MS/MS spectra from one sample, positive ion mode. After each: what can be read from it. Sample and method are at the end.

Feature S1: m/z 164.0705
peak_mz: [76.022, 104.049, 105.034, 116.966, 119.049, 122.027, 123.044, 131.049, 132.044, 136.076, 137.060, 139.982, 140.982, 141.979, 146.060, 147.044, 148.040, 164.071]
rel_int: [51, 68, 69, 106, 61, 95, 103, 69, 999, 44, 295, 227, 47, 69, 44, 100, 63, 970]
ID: Ion formula C9H10NO2+; adduct and structure open. (p = 0.96). It comes off at 82 s.
Annotated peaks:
- m/z 104.049 C7H6N+ loss of C2H4O2
- m/z 105.034 C7H5O+ loss of C2H5NO
- m/z 119.049 C8H7O+ loss of CH3NO
- m/z 123.044 C7H7O2+ loss of C2H3N
- m/z 132.044 C8H6NO+ loss of CH4O
- m/z 136.076 C8H10NO+ loss of CO
- m/z 137.060 C8H9O2+ loss of HCN
- m/z 146.060 C9H8NO+ loss of H2O
- m/z 147.044 C9H7O2+ loss of NH3
- m/z 148.040 C8H6NO2+ loss of CH4
- m/z 164.071 precursor

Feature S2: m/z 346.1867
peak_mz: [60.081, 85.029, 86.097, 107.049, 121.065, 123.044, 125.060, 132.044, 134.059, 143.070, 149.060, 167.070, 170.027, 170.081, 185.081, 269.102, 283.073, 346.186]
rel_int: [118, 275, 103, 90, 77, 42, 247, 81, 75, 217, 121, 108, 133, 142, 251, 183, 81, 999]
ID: Ion C16H28NO7+, likely [M+H]+ of C16H27NO7; structure open. Likely class: Fatty Acyls. (p = 0.93). It comes off at 82 s.
Annotated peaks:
- m/z 60.081 C3H10N+
- m/z 85.029 C4H5O2+
- m/z 86.097 C5H12N+
- m/z 107.049 C7H7O+
- m/z 121.065 C8H9O+
- m/z 123.044 C7H7O2+
- m/z 125.060 C7H9O2+
- m/z 132.044 C8H6NO+
- m/z 134.059 C8H8NO+
- m/z 143.070 C7H11O3+
- m/z 149.060 C9H9O2+
- m/z 167.070 C9H11O3+
- m/z 170.081 C8H12NO3+
- m/z 185.081 C9H13O4+
- m/z 269.102 C13H17O6+ loss of C3H11NO
- m/z 346.186 precursor

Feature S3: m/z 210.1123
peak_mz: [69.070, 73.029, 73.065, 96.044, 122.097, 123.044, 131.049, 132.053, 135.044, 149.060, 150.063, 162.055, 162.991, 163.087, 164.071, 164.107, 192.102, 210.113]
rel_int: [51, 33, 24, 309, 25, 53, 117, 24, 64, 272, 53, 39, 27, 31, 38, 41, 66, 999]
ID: Ion formula C11H16NO3+; adduct and structure open. (p = 0.99). It comes off at 82 s.
Annotated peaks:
- m/z 69.070 C5H9+
- m/z 73.029 C3H5O2+
- m/z 73.065 C4H9O+
- m/z 96.044 C5H6NO+
- m/z 122.097 C8H12N+ loss of C3H4O3
- m/z 123.044 C7H7O2+ loss of C4H9NO
- m/z 131.049 C9H7O+ loss of C2H9NO2
- m/z 135.044 C8H7O2+ loss of C3H9NO
- m/z 149.060 C9H9O2+ loss of C2H7NO
- m/z 162.055 C9H8NO2+ loss of C2H8O
- m/z 164.071 C9H10NO2+ loss of C2H6O
- m/z 164.107 C10H14NO+ loss of CH2O2
- m/z 192.102 C11H14NO2+ loss of H2O
- m/z 210.113 precursor

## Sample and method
Organism or sample type: Homo sapiens
Acquired on: Q Exactive
Preparation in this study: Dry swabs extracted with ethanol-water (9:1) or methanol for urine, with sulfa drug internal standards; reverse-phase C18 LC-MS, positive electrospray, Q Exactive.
Clinical group: healthy
Method: C18 positive ESI, Q Exactive
Extract: methanol
Material: urine
Data set: Amerindians UrbanizationGradient
